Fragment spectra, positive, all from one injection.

{"Title": "S1", "Z": "1+", "SelectedIonMz": 602.4478, "msms": [[89.0599, 9999, "C4H9O2+"], [133.0861, 5771, "C6H13O3+"], [85.1014, 1638, "C6H13+"], [177.1123, 1605, "C8H17O4+"], [117.0912, 929, "C6H13O2+"], [87.0443, 909, "C4H7O2+"], [215.2008, 748, "C13H27O2+"], [259.2270, 651, "C15H31O3+"], [585.4219, 546, "C29H61O11+"], [127.1482, 411, "C9H19+"], [221.1387, 342, "C10H21O5+"], [131.0701, 315, "C6H11O3+"]]}
Level 3: related to the [M+NH4]+ ion of Polidocanol, CCCCCCCCCCCCOCCOCCOCCOCCOCCOCCOCCOCCOCCO, with +O -CH2 (+1.9793 Da). (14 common, 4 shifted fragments) Ion C29H64NO11+, neutral C29H60O11. Treat the relationship as a lead only. RT 9.8 min.

{"Title": "S2", "Z": "1+", "SelectedIonMz": 302.1964, "msms": [[253.1437, 9999, "C14H21O4+"], [225.1487, 6088, "C13H21O3+"], [267.1593, 5488, "C15H23O4+"], [167.1068, 5419, "C10H15O2+"], [211.1331, 4631, "C12H19O3+"], [169.0861, 3796, "C9H13O3+"], [179.1432, 2307, "C12H19O+"], [197.1537, 2246, "C12H21O2+"], [207.1382, 1913, "C13H19O2+"], [111.0805, 1345, "C7H11O+"], [141.0911, 1286, "C8H13O2+"], [151.0755, 1271, "C9H11O2+"], [285.1699, 1104, "C15H25O5+"], [139.0755, 946, "C8H11O2+"]]}
Composition C15H28NO5+; not identified further. Confidence 1.00. RT 9.9 min.

{"Title": "S3", "Z": "1+", "SelectedIonMz": 294.2641, "msms": [[89.0598, 9999], [151.0967, 7695, "C6H15O4+"], [277.2376, 3325, "C15H33O4+"], [133.0860, 3203], [85.1014, 1993, "C6H13+"], [107.0704, 527, "C4H11O3+"], [215.2009, 371]]}
Likely formula C15H32O4 ([M+NH4]+, ion C15H36NO4+). Class: Organooxygen compounds. Confidence 0.99. RT 9.9 min.
Possible structures for C15H32O4 [M+NH4]+ (probability): 2-[2-(2-nonoxyethoxy)ethoxy]ethanol, CCCCCCCCCOCCOCCOCCO: 45% | 2-[2-[2-(7-methyloctoxy)ethoxy]ethoxy]ethanol, CC(C)CCCCCCOCCOCCOCCO: 4% | something else: 51%

{"Title": "S4", "Z": "1+", "SelectedIonMz": 321.2638, "msms": [[89.0599, 9999], [133.0861, 3598], [195.1229, 2046, "C8H19O5+"], [85.1014, 1849, "C6H13+"], [321.2660, 812, "C17H37O5+ precursor"], [177.1124, 668], [107.0704, 567, "C4H11O3+"], [151.0967, 532, "C6H15O4+"]]}
Composition C17H37O5+; not identified further. Class: Organooxygen compounds. Confidence 1.00. RT 9.9 min.

{"Title": "S5", "Z": "1+", "SelectedIonMz": 540.4108, "msms": [[157.1226, 9999, "C9H17O2+"], [115.0755, 4023, "C6H11O2+"], [99.0806, 2976, "C6H11O+"], [117.0911, 1611, "C6H13O2+"], [81.0701, 1236, "C6H9+"], [101.0963, 987, "C6H13O+"], [97.0650, 936, "C6H9O+"], [215.1646, 832, "C12H23O3+"], [175.1333, 685, "C9H19O3+"], [87.0442, 306]]}
Likely formula C27H54O9 ([M+NH4]+, ion C27H58NO9+). Class: Organooxygen compounds. Confidence 0.97. RT 9.9 min.
Possible structures for C27H54O9 [M+NH4]+ (probability): C=CCOCC(C)OCC(C)OCC(C)OCC(C)OCC(C)OCC(C)OCC(C)OCC(C)O (in silico): 20% | something else: 80%

{"Title": "S6", "Z": "1+", "SelectedIonMz": 365.2900, "msms": [[89.0599, 9999, "C4H9O2+"], [133.0862, 4880, "C6H13O3+"], [85.1015, 1830, "C6H13+"], [347.2423, 1128], [239.1484, 1086, "C10H23O6+"], [95.0852, 914, "C7H11+"], [315.0583, 845], [81.0701, 796, "C6H9+"], [90.9768, 782], [80.9479, 627], [125.0960, 607, "C8H13O+"], [159.1166, 583, "C12H15+"], [109.1018, 579, "C8H13+"], [151.0963, 570, "C6H15O4+"]]}
Composition C19H41O6+; not identified further. Class: Organooxygen compounds. Confidence 1.00. RT 9.9 min.

{"Title": "S7", "Z": "1+", "SelectedIonMz": 338.2906, "msms": [[89.0599, 9999], [195.1230, 5869, "C8H19O5+"], [133.0860, 4650], [321.2650, 4506, "C17H37O5+"], [85.1014, 1869, "C6H13+"], [177.1125, 1137], [151.0964, 655, "C6H15O4+"], [303.2311, 649], [107.0706, 592, "C4H11O3+"], [293.1944, 521], [215.2012, 519], [149.1330, 501, "C11H17+"], [320.2348, 468], [123.1171, 370]]}
Likely formula C17H36O5 ([M+NH4]+, ion C17H40NO5+). Class: Organooxygen compounds. Confidence 0.98. RT 9.9 min.
Possible structures for C17H36O5 [M+NH4]+ (probability): 2-[2-[2-(2-nonoxyethoxy)ethoxy]ethoxy]ethanol, CCCCCCCCCOCCOCCOCCOCCO: 34% | 2-[2-[2-[2-(7-methyloctoxy)ethoxy]ethoxy]ethoxy]ethanol, CC(C)CCCCCCOCCOCCOCCOCCO: 6% | something else: 60%

{"Title": "S8", "Z": "1+", "SelectedIonMz": 388.3427, "msms": [[132.1021, 9999, "C6H14NO2+"], [283.2635, 7929, "C18H35O2+"], [388.3438, 7304, "C22H46NO4+ precursor"], [114.0915, 1305, "C6H12NO+"], [88.0759, 762, "C4H10NO+"], [91.0544, 461, "C7H7+"], [150.1127, 442, "C6H16NO3+"]]}
Composition C22H46NO4+; not identified further. Class: Fatty Acyls. Confidence 1.00. RT 9.9 min.

{"Title": "S9", "Z": "1+", "SelectedIonMz": 453.3692, "msms": [[210.1856, 9999, "C13H24NO+"], [226.1805, 1915, "C13H24NO2+"], [227.2122, 1218, "C13H27N2O+"], [453.3691, 450, "C26H49N2O4+ precursor"], [244.1912, 377], [209.2018, 308]]}
Ion formula probably C26H49N2O4+. Confidence 0.85. RT 9.9 min.

{"Title": "S10", "Z": "1+", "SelectedIonMz": 280.2639, "msms": [[95.0857, 9999, "C7H11+"], [81.0702, 7626, "C6H9+"], [245.2268, 6230, "C18H29+"], [109.1014, 5854, "C8H13+"], [263.2372, 5644, "C18H31O+"], [133.1013, 3510, "C10H13+"], [97.1015, 3425, "C7H13+"], [83.0858, 3391, "C6H11+"], [123.1169, 3330, "C9H15+"], [121.1011, 3117, "C9H13+"], [280.2618, 3110, "C18H34NO+ precursor"], [147.1170, 2805, "C11H15+"], [93.0700, 2678, "C7H9+"], [119.0857, 2386, "C9H11+"]]}
Composition C18H34NO+; not identified further. Class: Fatty Acyls. Confidence 0.99. RT 10.0 min.

{"Title": "S11", "Z": "1+", "SelectedIonMz": 290.2693, "msms": [[109.1014, 9999, "C8H13+"], [95.0857, 7685, "C7H11+"], [179.1797, 7153, "C13H23+"], [83.0858, 5048, "C6H11+"], [123.1171, 4897, "C9H15+"], [97.1013, 3725, "C7H13+"], [81.0702, 3369, "C6H9+"], [197.1899, 2885, "C13H25O+"], [272.2015, 2517], [101.0963, 1523, "C6H13O+"], [115.1120, 1410, "C7H15O+"], [91.8900, 755], [169.0860, 738], [137.1336, 726, "C10H17+"]]}
Composition C16H36NO3+; not identified further. Confidence 0.92. RT 10.0 min.

{"Title": "S12", "Z": "1+", "SelectedIonMz": 325.2014, "msms": [[209.1176, 9999, "C12H17O3+"], [237.1125, 9647, "C13H17O4+"], [269.1387, 2164, "C14H21O5+"], [293.1755, 1011, "C17H25O4+"], [153.0549, 742, "C8H9O3+"], [181.0499, 523, "C9H9O4+"], [325.2015, 485, "C18H29O5+ precursor"], [191.1067, 420, "C12H15O2+"], [111.0443, 397], [251.1287, 322], [115.0391, 313]]}
Ion formula probably C18H29O5+. Confidence 0.84. RT 10.0 min.

{"Title": "S13", "Z": "1+", "SelectedIonMz": 270.2431, "msms": [[270.2434, 9999, "C16H32NO2+ precursor"], [238.2170, 2903, "C15H28NO+"], [95.0857, 1684, "C7H11+"], [81.0702, 1316, "C6H9+"], [121.1015, 1105, "C9H13+"], [109.1014, 972, "C8H13+"], [83.0858, 876, "C6H11+"], [252.1751, 766], [97.1014, 679, "C7H13+"], [123.1171, 665, "C9H15+"], [253.2162, 612, "C16H29O2+"], [135.1170, 579, "C10H15+"], [93.0701, 519, "C7H9+"], [133.1013, 393, "C10H13+"]]}
Composition C16H32NO2+; not identified further. Confidence 1.00. RT 10.0 min.

{"Title": "S14", "Z": "1+", "SelectedIonMz": 370.2593, "msms": [[88.0759, 9999], [237.1123, 5024], [309.2791, 3149], [209.1172, 2541, "C12H17O3+"], [106.0866, 2324], [325.2005, 2112, "C18H29O5+"], [269.1389, 1977, "C14H21O5+"], [109.1014, 1878, "C8H13+"], [352.2744, 1743], [95.0854, 1656, "C7H11+"], [81.0701, 1434, "C6H9+"], [226.1800, 954, "C13H24NO2+"], [293.1747, 901, "C17H25O4+"], [315.0408, 864]]}
Composition C20H36NO5+; not identified further. Confidence 0.99. RT 10.0 min.

{"Title": "S15", "Z": "1+", "SelectedIonMz": 414.3585, "msms": [[132.1021, 9999, "C6H14NO2+"], [414.3583, 6967, "C24H48NO4+ precursor"], [309.2792, 4702, "C20H37O2+"], [115.0756, 2490, "C6H11O2+"], [114.0915, 1311, "C6H12NO+"], [116.0788, 1140], [88.0759, 840, "C4H10NO+"], [150.1129, 448, "C6H16NO3+"], [83.0858, 429, "C6H11+"], [95.0857, 393], [226.1804, 363], [334.2829, 355], [97.1014, 347], [81.0701, 345]]}
Composition C24H48NO4+; not identified further. Class: Fatty Acyls. Confidence 1.00. RT 10.1 min.

{"Title": "S16", "Z": "1+", "SelectedIonMz": 296.2588, "msms": [[279.2322, 9999, "C18H31O2+"], [127.1119, 9530, "C8H15O+"], [169.1225, 5649, "C10H17O2+"], [109.1013, 4504, "C8H13+"], [135.1169, 3952, "C10H15+"], [296.2593, 2951, "C18H34NO2+ precursor"], [81.0701, 2773, "C6H9+"], [95.0857, 2693, "C7H11+"], [153.1275, 1875, "C10H17O+"], [261.2216, 1720, "C18H29O+"], [119.0857, 1658, "C9H11+"], [123.1169, 1313, "C9H15+"], [137.0963, 1008, "C9H13O+"], [93.0700, 967, "C7H9+"]]}
Composition C18H34NO2+; not identified further. Confidence 0.98. RT 10.1 min.

{"Title": "S17", "Z": "1+", "SelectedIonMz": 333.3003, "msms": [[97.1013, 9999, "C7H13+"], [91.0544, 8351, "C7H7+"], [104.9681, 7952], [83.0858, 7621, "C6H11+"], [111.1170, 7432, "C8H15+"], [122.9788, 6013], [241.2723, 5371], [117.0911, 4023, "C6H13O2+"], [92.0577, 3435], [125.1326, 3131, "C9H17+"], [135.1015, 2539, "C6H15O3+"], [85.1014, 2236, "C6H13+"], [240.2690, 1819], [333.2975, 1203, "C19H41O4+ precursor"]]}
Likely formula C19H40O4 ([M+H]+, ion C19H41O4+). Confidence 0.99. RT 10.1 min.

{"Title": "S18", "Z": "1+", "SelectedIonMz": 332.3316, "msms": [[332.3316, 9999, "C23H42N+ precursor"], [91.0544, 3784, "C7H7+"], [240.2689, 2333, "C16H34N+"], [119.0855, 122]]}
Composition C23H42N+; not identified further. Class: Benzene and substituted derivatives. Confidence 1.00. RT 10.1 min.

{"Title": "S19", "Z": "1+", "SelectedIonMz": 266.1501, "msms": [[148.0760, 9999, "C9H10NO+"], [127.0504, 9795, "C5H7N2O2+"], [210.0875, 8250, "C9H12N3O3+"], [151.0634, 6878, "C8H9NO2+•"], [166.0867, 5596, "C9H12NO2+"], [266.1474, 4360, "C13H20N3O3+ precursor"], [84.0446, 3533, "C4H6NO+"], [81.0701, 3439, "C6H9+"], [130.0249, 3019, "C3H4N3O3+"], [206.1653, 2641], [170.0561, 1037, "C6H8N3O3+"], [235.1113, 951]]}
Ion formula probably C13H20N3O3+. Confidence 0.53. RT 10.1 min.

{"Title": "S20", "Z": "1+", "SelectedIonMz": 321.2428, "msms": [[303.2321, 9999, "C20H31O2+"], [149.1328, 9189, "C11H17+"], [109.1013, 5947, "C8H13+"], [285.2215, 4819, "C20H29O+"], [123.1170, 4636, "C9H15+"], [107.0857, 3911, "C8H11+"], [321.2423, 3725, "C20H33O3+ precursor"], [121.1014, 2790, "C9H13+"], [257.2264, 2629, "C19H29+"], [95.0856, 2290, "C7H11+"], [275.2374, 2062, "C19H31O+"], [147.1169, 1788, "C11H15+"], [184.8897, 1595], [235.1329, 1528, "C14H19O3+"]]}
Composition C20H33O3+; not identified further. Class: Prenol lipids. Confidence 1.00. RT 10.1 min.

{"Title": "S21", "Z": "1+", "SelectedIonMz": 384.3476, "msms": [[283.2635, 9999, "C18H35O2+"], [102.0915, 5248, "C5H12NO+"], [384.3477, 3872, "C23H46NO3+ precursor"], [309.2792, 2212, "C20H37O2+"], [343.1320, 1172], [120.1022, 361], [95.0857, 352]]}
Ion formula probably C23H46NO3+. Confidence 0.85. RT 10.2 min.
Possible structures for C23H45NO3 [M+H]+ (probability): 2-[2-hydroxyethyl(methyl)amino]ethyl (Z)-octadec-9-enoate, CCCCCCCCC=CCCCCCCCC(=O)OCCN(C)CCO: 10% | Serinolamide A, CCCCCCCCCCCCCC=CCCC(=O)N(C)C(CO)COC: 3% | something else: 87%

{"Title": "S22", "Z": "1+", "SelectedIonMz": 598.4530, "msms": [[157.1225, 9999, "C9H17O2+"], [99.0805, 3374, "C6H11O+"], [115.0756, 3125, "C6H11O2+"], [81.0701, 1683, "C6H9+"], [117.0909, 1639, "C6H13O2+"], [101.0960, 953, "C6H13O+"], [175.1328, 886, "C9H19O3+"], [97.0649, 799, "C6H9O+"], [215.1648, 646, "C12H23O3+"], [87.0443, 579, "C4H7O2+"], [233.1748, 561, "C12H25O4+"], [91.8912, 493], [283.2635, 361], [159.1377, 360]]}
Likely formula C30H60O10 ([M+NH4]+, ion C30H64NO10+). Confidence 0.91. RT 10.2 min.
Possible structures for C30H60O10 [M+NH4]+ (probability): C=CCOCC(C)OCC(C)OCC(C)OCC(C)OCC(C)OCC(C)OCC(C)OCC(C)OCC(C)O (in silico): 16% | C=CCOC(C)COC(C)COC(C)COC(C)COC(C)COC(C)COC(C)COC(C)COC(C)CO (in silico): 4% | 1,5,9,13,17,21,25,29,33,37-decaoxacyclotetracontane, C1COCCCOCCCOCCCOCCCOCCCOCCCOCCCOCCCOCCCOC1: 3% | something else: 77%

{"Title": "S23", "Z": "1+", "SelectedIonMz": 335.2795, "msms": [[89.0599, 9999], [133.0860, 4118], [195.1229, 3735, "C8H19O5+"], [85.1014, 1858, "C6H13+"], [151.0969, 804, "C6H15O4+"], [177.1125, 746], [107.0705, 555, "C4H11O3+"]]}
Likely formula C18H38O5 ([M+H]+, ion C18H39O5+). Class: Organooxygen compounds. Confidence 0.99. RT 10.2 min.
Possible structures for C18H38O5 [M+H]+ (probability): 2-[2-[2-(2-decoxyethoxy)ethoxy]ethoxy]ethanol, CCCCCCCCCCOCCOCCOCCOCCO: 30% | 2-[2-[2-[2-(3-methylnonoxy)ethoxy]ethoxy]ethoxy]ethanol, CCCCCCC(C)CCOCCOCCOCCOCCO: 7% | 2-[2-[2-[2-(8-methylnonoxy)ethoxy]ethoxy]ethoxy]ethanol, CC(C)CCCCCCCOCCOCCOCCOCCO: 6% | 2-[2-[2-[2-(7-methylnonoxy)ethoxy]ethoxy]ethoxy]ethanol, CCC(C)CCCCCCOCCOCCOCCOCCO: 3% | something else: 54%

{"Title": "S24", "Z": "1+", "SelectedIonMz": 440.3586, "msms": [[89.0599, 9999, "C4H9O2+"], [133.0861, 5834, "C6H13O3+"], [283.1755, 3542, "C12H27O7+"], [177.1125, 1819, "C8H17O4+"], [85.1013, 1744, "C6H13+"], [423.3318, 1605, "C22H47O7+"], [210.1852, 950, "C13H24NO+"], [210.9754, 575], [339.3266, 534], [377.0571, 468], [283.2639, 441], [380.1762, 386], [195.1224, 351], [239.1488, 305]]}
Likely formula C22H46O7 ([M+NH4]+, ion C22H50NO7+). Class: Organooxygen compounds. Confidence 0.96. RT 10.2 min.
Possible structures for C22H46O7 [M+NH4]+ (probability): CCCCCCCCCCOCCOCCOCCOCCOCCOCCO: 45% | CC(C)CCCCCCCOCCOCCOCCOCCOCCOCCO: 6% | something else: 49%

{"Title": "S25", "Z": "1+", "SelectedIonMz": 355.2247, "msms": [[199.0732, 9999, "C6H16O5P+"], [98.9843, 2744, "H4O4P+"], [255.1359, 2627, "C10H24O5P+"], [101.0962, 2247, "C6H13O+"], [83.0858, 1933, "C6H11+"], [143.0106, 1678, "C2H8O5P+"], [299.1621, 1257, "C12H28O6P+"], [355.2252, 858, "C16H36O6P+ precursor"], [125.0000, 756, "C2H6O4P+"]]}
Likely formula C16H35O6P ([M+H]+, ion C16H36O6P+). Confidence 0.99. RT 10.3 min.
Possible structures for C16H35O6P [M+H]+ (probability): CCCCOCCOP(=O)(OCCCC)OCCOCCCC (in silico): 22% | something else: 78%

{"Title": "S26", "Z": "1+", "SelectedIonMz": 294.2067, "msms": [[221.1176, 9999, "C13H17O3+"], [203.1068, 4006], [161.0963, 2888, "C11H13O+"], [165.0548, 1550, "C9H9O3+"], [175.1120, 768, "C12H15O+"], [179.1069, 757, "C11H15O2+"]]}
Composition C17H28NO3+; not identified further. Class: Benzene and substituted derivatives. Confidence 1.00. RT 10.3 min.

{"Title": "S27", "Z": "1+", "SelectedIonMz": 221.1175, "msms": [[165.0548, 9999, "C9H9O3+"], [221.1166, 9398, "C13H17O3+ precursor"], [179.1069, 7372, "C11H15O2+"], [161.0962, 6542, "C11H13O+"], [80.9482, 3393], [203.1065, 2099, "C13H15O2+"], [175.1118, 1495, "C12H15O+"], [137.0597, 1337, "C8H9O2+"], [161.1328, 730], [105.0697, 650, "C8H9+"], [182.1422, 568], [95.0856, 553, "C7H11+"], [184.8880, 545], [167.9184, 540]]}
Composition C13H17O3+; not identified further. Confidence 1.00. RT 10.3 min.

{"Title": "S28", "Z": "1+", "SelectedIonMz": 413.2306, "msms": [[156.9899, 9999, "C2H6O6P+"], [213.0526, 5004, "C6H14O6P+"], [313.1417, 3789, "C12H26O7P+"], [138.9793, 3376, "C2H4O5P+"], [83.0858, 1872, "C6H11+"], [98.9843, 1743, "H4O4P+"], [101.0963, 1483, "C6H13O+"], [124.9999, 776, "C2H6O4P+"], [183.0057, 763, "C4H8O6P+"], [257.0786, 655, "C8H18O7P+"], [413.2298, 475, "C18H38O8P+ precursor"], [355.1320, 462], [239.0683, 420, "C8H16O6P+"], [110.9844, 363]]}
Likely formula C18H37O8P ([M+H]+, ion C18H38O8P+). Confidence 0.95. RT 10.3 min.
Possible structures for C18H37O8P [M+H]+ (probability): CCCCOCCOP(=O)(OCCOCCCC)OCC(=O)OCCCC (in silico): 17% | something else: 83%

{"Title": "S29", "Z": "1+", "SelectedIonMz": 416.3734, "msms": [[132.1021, 9999, "C6H14NO2+"], [311.2948, 7699, "C20H39O2+"], [416.3739, 7182, "C24H50NO4+ precursor"], [114.0915, 1332, "C6H12NO+"], [88.0758, 748, "C4H10NO+"], [150.1126, 413, "C6H16NO3+"], [283.2636, 383]]}
Composition C24H50NO4+; not identified further. Class: Fatty Acyls. Confidence 1.00. RT 10.4 min.

{"Title": "S30", "Z": "1+", "SelectedIonMz": 388.2121, "msms": [[163.0755, 9999, "C10H11O2+"], [105.0336, 3051, "C7H5O+"], [91.0546, 740, "C7H7+"], [296.3315, 456], [109.1012, 376], [81.0701, 366], [95.0857, 335]]}
Composition C22H30NO5+; not identified further. Confidence 0.96. RT 10.4 min.

{"Title": "S31", "Z": "1+", "SelectedIonMz": 366.3007, "msms": [[349.2739, 9999, "C22H37O3+"], [89.0599, 3318], [303.2683, 3266, "C21H35O+"], [331.2637, 2795, "C22H35O2+"], [195.1227, 2477], [95.0857, 1793, "C7H11+"], [81.0701, 1709, "C6H9+"], [179.1433, 1517, "C12H19O+"], [366.3016, 1454, "C22H40NO3+ precursor"], [133.0862, 1427], [85.0650, 1426, "C5H9O+"], [321.2802, 1338, "C21H37O2+"], [109.1013, 1149, "C8H13+"], [121.1014, 961, "C9H13+"]]}
Composition C22H40NO3+; not identified further. Confidence 1.00. RT 10.4 min.

{"Title": "S32", "Z": "1+", "SelectedIonMz": 341.3165, "msms": [[313.3218, 9999, "C19H41N2O+"], [212.1648, 8979, "C12H22NO2+"], [172.1698, 4624, "C10H22NO+"], [170.1542, 3698, "C10H20NO+"], [142.1593, 3552, "C9H20N+"], [341.3166, 1409, "C20H41N2O2+ precursor"], [184.1697, 458, "C11H22NO+"]]}
Likely formula C20H40N2O2 ([M+H]+, ion C20H41N2O2+). Confidence 0.99. RT 10.5 min.

{"Title": "S33", "Z": "1+", "SelectedIonMz": 634.4530, "msms": [[89.0599, 9999, "C4H9O2+"], [133.0861, 7026, "C6H13O3+"], [291.2320, 3503, "C19H31O2+"], [247.2061, 2323, "C17H27O+"], [85.1014, 1996, "C6H13+"], [121.0650, 1932, "C8H9O+"], [177.1127, 1781, "C8H17O4+"], [87.0443, 1756, "C4H7O2+"], [147.0806, 1221, "C10H11O+"], [165.0909, 1004, "C10H13O2+"], [149.0967, 1000, "C10H13O+"], [617.4255, 951, "C33H61O10+"], [335.2589, 854, "C21H35O3+"], [131.0703, 718, "C6H11O3+"]]}
C33H60O10, seen as [M+NH4]+. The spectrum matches Nonoxynol-9, C(COCCOCCOCCOCCOCCOCCOCCOCCO)Oc1ccc(CCCCCCCCC)cc1 (MSI level 2). RT 10.6 min.

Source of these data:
Source given for the study: Ocean Environmental Samples
Acquired on: Q Exactive
Study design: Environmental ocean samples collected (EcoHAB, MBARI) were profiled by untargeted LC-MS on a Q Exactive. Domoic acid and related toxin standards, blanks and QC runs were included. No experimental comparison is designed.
Sample metadata: method: Q Exactive
Dataset: 220420 EcoHABMBARI0421 EnvMetabOrbi
